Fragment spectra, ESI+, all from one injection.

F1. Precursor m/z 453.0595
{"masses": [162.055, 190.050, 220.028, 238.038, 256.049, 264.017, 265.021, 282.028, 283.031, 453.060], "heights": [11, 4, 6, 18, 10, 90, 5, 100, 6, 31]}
The ion is best explained as C18H17N2O10S+. tR 1.6 min.
Assigned peaks: m/z 162.055 C9H8NO2+; m/z 190.050 C10H8NO3+; m/z 220.028 C7H10NO5S+; m/z 264.017 C8H10NO7S+; m/z 282.028 C8H12NO8S+; m/z 453.060 C18H17N2O10S+ (precursor)

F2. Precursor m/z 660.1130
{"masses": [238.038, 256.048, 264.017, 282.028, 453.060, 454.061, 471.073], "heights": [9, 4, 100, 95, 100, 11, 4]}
Unknown. tR 1.6 min.

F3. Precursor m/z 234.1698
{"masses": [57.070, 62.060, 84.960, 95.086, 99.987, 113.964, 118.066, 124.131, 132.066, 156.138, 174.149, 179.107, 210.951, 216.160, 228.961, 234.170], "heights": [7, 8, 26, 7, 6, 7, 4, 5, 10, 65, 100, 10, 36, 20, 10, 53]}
C11H24NO4+; most likely C11H23NO4 as [M+H]+. No structure assigned. Class: Carboxylic acids and derivatives. Confidence 0.98. tR 1.8 min.
Assigned peaks: m/z 57.070 C4H9+; m/z 62.060 C2H8NO+; m/z 95.086 C7H11+; m/z 118.066 C8H8N+; m/z 132.066 C5H10NO3+; m/z 156.138 C9H18NO+; m/z 174.149 C9H20NO2+; m/z 216.160 C11H22NO3+; m/z 234.170 C11H24NO4+ (precursor)

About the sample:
Source: Mus musculus
MS platform: Q Exactive
Preparation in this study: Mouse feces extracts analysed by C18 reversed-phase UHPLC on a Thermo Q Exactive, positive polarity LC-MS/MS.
Genotype: Fpr1 knockout
Material: feces
Medium: normal chow diet
Study: SEED - Fpr1
Repository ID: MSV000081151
